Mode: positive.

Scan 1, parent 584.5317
strong (>30%): 285.2440 311.2590 [C19H35O3+] 313.2746 [C19H37O3+] 339.2910 [C21H39O3+] 549.4873 [C35H65O4+ (loss of H2O + NH3)]
medium (5-30%): 69.0669 71.0852 [C5H11+] 85.1001 [C6H13+] 95.0859 [C7H11+] 97.1009 [C7H13+] 123.1175 [C9H15+] 125.1328 [C9H17+] 135.1174 [C10H15+] 141.1292 191.1779 219.2092 [C16H27+] 286.2468 314.2771 550.4876
weak (<5%): 121.0968 133.0839 137.1315 [C10H17+] 265.2566 312.2629 550.4368
What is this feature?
Ion formula C35H70NO5+; adduct and structure open. Likely class: Glycerolipids. RT = 6.8 min

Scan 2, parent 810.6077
strong (>30%): 810.5995 [C44H86NNaO8P+ precursor]
medium (5-30%): 86.0963 [C5H12N+] 146.9811 [C2H5NaO4P+] 627.5317 751.5247 [C41H77NaO8P+ (loss of C3H9N)]
weak (<5%): 71.0746 162.9541 184.0730 467.2514 605.5488 606.5517 628.5351 752.5258
Best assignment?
Ion formula C44H86NNaO8P+; adduct and structure open. Likely class: Glycerophospholipids. RT = 6.8 min

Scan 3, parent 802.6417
strong (>30%): 184.0728 [C5H15NO4P+] 802.6339 [C45H89NO8P+ precursor]
weak (<5%): 124.9995 640.6223 [C40H82NO4+]
What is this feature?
Lipid PC 37:1 (C45H88NO8P, [M+H]+); chains and positions are not fixed. RT = 6.9 min

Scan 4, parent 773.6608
strong (>30%): 184.0728 [C5H15NO4P+] 773.6531 [C44H90N2O6P+ precursor]
medium (5-30%): 632.5700
weak (<5%): 86.0954
Best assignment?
Lipid SM 39:1;O2 (C44H89N2O6P, [M+H]+); chains and positions are not fixed. RT = 6.9 min

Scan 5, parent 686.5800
strong (>30%): 341.3053 [C21H41O3+]
medium (5-30%): 293.2265 [C22H29+] 311.2368 [C22H31O+] 342.3081 385.2730 [C25H37O3+] 669.5444 [C43H73O5+ (loss of NH3)]
weak (<5%): 159.1171 161.1313 339.2921 651.5370 670.5475
Which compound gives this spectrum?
Level 3: DG 18:0_22:6 | C43H72O5 | [M+NH4]+. RT = 6.9 min

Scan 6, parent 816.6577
strong (>30%): 184.0730 [C5H15NO4P+] 816.6497 [C46H91NO8P+ precursor]
weak (<5%): 86.0961 124.9997 185.0771
Identity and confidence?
Likely formula C46H90NO8P ([M+H]+, ion C46H91NO8P+). Likely class: Glycerophospholipids. RT = 7.0 min

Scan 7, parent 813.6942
strong (>30%): 184.0733 [C5H15NO4P+] 813.6857 [C47H94N2O6P+ precursor]
weak (<5%): 185.0762
Annotation?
Likely formula C47H93N2O6P ([M+H]+, ion C47H94N2O6P+). Likely class: Sphingolipids. RT = 7.0 min

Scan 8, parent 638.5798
strong (>30%): 339.2900 [C21H39O3+] 603.5356 [C39H71O4+ (loss of H2O + NH3)]
medium (5-30%): 337.2736 [C21H37O3+] 340.2928 341.3052 [C21H41O3+] 604.5385
weak (<5%): 245.2251 263.2370 311.2566 313.2748 [C19H37O3+] 338.2787 365.3066 367.3209 621.5447
What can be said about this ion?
Head-group and chain ions give diacylglycerol: DG 18:1_18:1, C39H72O5, [M+NH4]+. RT = 7.0 min

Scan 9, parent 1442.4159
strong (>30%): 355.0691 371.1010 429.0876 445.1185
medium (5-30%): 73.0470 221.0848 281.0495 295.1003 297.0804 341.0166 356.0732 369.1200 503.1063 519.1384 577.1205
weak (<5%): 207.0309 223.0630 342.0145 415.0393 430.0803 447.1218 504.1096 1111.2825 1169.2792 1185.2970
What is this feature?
Not annotated. RT = 7.0 min

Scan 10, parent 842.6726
strong (>30%): 184.0730 [C5H15NO4P+] 842.6627 [C48H93NO8P+ precursor]
medium (5-30%): 185.0762
weak (<5%): 86.0940 98.9835 135.0781 299.2597 560.4125 662.6418 [C43H84NO3+]
What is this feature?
Fragments are those of a phosphatidylcholine. Mass fits PC 40:2, C48H92NO8P, as [M+H]+. RT = 7.1 min

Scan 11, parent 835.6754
strong (>30%): 184.0733 776.5922 [C44H84NNaO6P+ (loss of C3H9N)] 835.6665 [C47H93N2NaO6P+ precursor]
medium (5-30%): 139.1092 [C7H16NaO+] 197.1308 257.2224 337.2727 519.4480 548.4848 652.6009 777.5999
weak (<5%): 505.0970 578.5226 613.6007 656.6201
What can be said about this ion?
Ion formula C47H93N2NaO6P+; adduct and structure open. Likely class: Sphingolipids. RT = 7.1 min

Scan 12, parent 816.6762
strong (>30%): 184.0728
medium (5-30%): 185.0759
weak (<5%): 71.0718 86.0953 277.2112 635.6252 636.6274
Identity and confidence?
Unassigned. RT = 7.1 min

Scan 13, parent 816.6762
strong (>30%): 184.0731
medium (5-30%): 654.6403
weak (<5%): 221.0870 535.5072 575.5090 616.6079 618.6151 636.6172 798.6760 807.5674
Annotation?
Unknown. RT = 7.1 min

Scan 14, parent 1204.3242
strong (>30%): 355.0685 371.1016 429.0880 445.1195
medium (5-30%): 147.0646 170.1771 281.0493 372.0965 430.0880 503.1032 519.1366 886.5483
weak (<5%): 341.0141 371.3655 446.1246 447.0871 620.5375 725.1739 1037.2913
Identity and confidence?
No annotation. RT = 7.1 min

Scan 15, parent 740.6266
strong (>30%): 395.3520 [C25H47O3+]
medium (5-30%): 67.0549 [C5H7+] 69.0714 83.0495 [C5H7O+] 95.0846 [C7H11+] 107.0849 [C8H11+] 119.0856 [C9H11+] 131.0828 133.0981 135.0773 149.1363 184.0573 185.1321 [C14H17+] 200.1357 213.1623 [C16H21+] 255.1754 [C18H23O+] 293.2244 [C22H29+] 321.3118 385.2741 [C25H37O3+] 396.3613 [C28H46N+]
weak (<5%): 118.0881 145.1032 147.1173 [C11H15+] 175.1112 189.1584 215.1402 309.2789 [C20H37O2+] 547.4874
Identity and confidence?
Likely formula C47H78O5 ([M+NH4]+, ion C47H82NO5+). Likely class: Glycerolipids. RT = 7.1 min

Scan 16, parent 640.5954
strong (>30%): 313.2738 [C19H37O3+] 339.2895 [C21H39O3+] 341.3058 [C21H41O3+] 367.3203 [C23H43O3+] 605.5493 [C39H73O4+ (loss of H2O + NH3)]
medium (5-30%): 85.1012 [C6H13+] 95.0859 [C7H11+] 111.1176 [C8H15+] 247.2427 [C18H31+] 265.2522 [C18H33O+] 285.2429 [C17H33O3+] 314.2795 340.2918 342.3073 368.3205 395.3536 [C25H47O3+] 606.5497
weak (<5%): 69.0670 81.0696 83.0831 97.1008 123.1143 135.1138 137.1302 153.1255 275.2781 283.2606
What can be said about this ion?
Level 3: DG 36:1 | C39H74O5 | [M+NH4]+. Sum composition; the individual chains are not resolved. RT = 7.2 min

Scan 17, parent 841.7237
strong (>30%): 184.0726 [C5H15NO4P+] 841.7159 [C49H98N2O6P+ precursor]
medium (5-30%): 86.0959 [C5H12N+] 824.6963
weak (<5%): 383.3688 662.6475
Which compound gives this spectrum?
[M+H]+ of SM 44:2;O2, C49H97N2O6P (rule-based lipid annotation). RT = 7.2 min

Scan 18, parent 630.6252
strong (>30%): 264.2690 [C18H34N+]
medium (5-30%): 89.0618 133.0835 222.1381 236.2372 [C16H30N+] 265.2735 282.2793 [C18H36NO+] 283.2805 328.2848 612.6058 [C42H78NO+ (loss of H2O)]
weak (<5%): 264.2040 613.6125
Best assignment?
Lipid: Cer 18:1;O2/24:1 (C42H81NO3, [M+H-H2O]+). Double-bond positions are not determined. RT = 7.3 min

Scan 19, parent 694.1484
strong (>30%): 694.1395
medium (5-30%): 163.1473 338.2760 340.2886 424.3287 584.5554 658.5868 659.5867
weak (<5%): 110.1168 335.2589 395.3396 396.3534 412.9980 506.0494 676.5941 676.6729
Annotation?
Unassigned. RT = 7.3 min

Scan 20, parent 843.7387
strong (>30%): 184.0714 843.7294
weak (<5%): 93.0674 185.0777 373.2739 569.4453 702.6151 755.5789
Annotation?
SM 44:1;O2, C49H99N2O6P, [M+H]+; sphingomyelin by its class-specific fragments. RT = 7.4 min

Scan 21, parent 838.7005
strong (>30%): 95.0872 374.3836 519.4400 [C33H59O4+] 573.4895 615.4948 [C39H67O5+] 821.6624 [C53H89O6+ (loss of NH3)]
medium (5-30%): 187.1459 207.1712 213.1739 231.1738 [C16H23O+] 257.1893 [C18H25O+] 286.2460 491.3791 543.4374 [C35H59O4+] 546.4562 547.4768 560.4674 [C35H62NO4+] 565.4820 [C35H65O5+] 593.4553 [C39H61O4+] 820.5525
Which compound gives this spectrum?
Ion formula C53H92NO6+; adduct and structure open. RT = 7.5 min

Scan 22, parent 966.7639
strong (>30%): 91.0533 [C7H7+] 201.1633 [C15H21+] 337.2712 [C21H37O3+] 621.4869 [C41H65O4+] 647.4993 [C43H67O4+] 669.4872 [C45H65O4+]
medium (5-30%): 67.0536 [C5H7+] 71.0504 79.0568 83.0476 105.0687 [C8H9+] 119.0838 131.0858 [C10H11+] 135.1171 [C10H15+] 147.1176 [C11H15+] 149.1312 [C11H17+] 173.1330 [C13H17+] 185.1307 193.1951 [C14H25+] 211.1475 [C16H19+] 267.2147 293.2215 385.2725 [C25H37O3+] 605.5450 619.5326 648.5069 [C43H68O4+•] 931.7753 966.7519 [C63H100NO6+ precursor]
What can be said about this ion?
[M+NH4]+ of TG 60:13, C63H96O6 (rule-based lipid annotation). Only the total of carbons and double bonds is known. RT = 7.5 min

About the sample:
Instrument: 6560 Q-TOF LC/MS
Study design: Untargeted LC-HRMS lipidomics platform applied to zebrafish liver tissue.
Preparation in this study: Lipid extraction of zebrafish liver; LC-MS/MS on an Agilent 6560 ion mobility Q-TOF, MS2 acquisition of pooled QC samples.
Run details: run type: pooled QC
Project: Lipidomics of zebrafish liver tissues
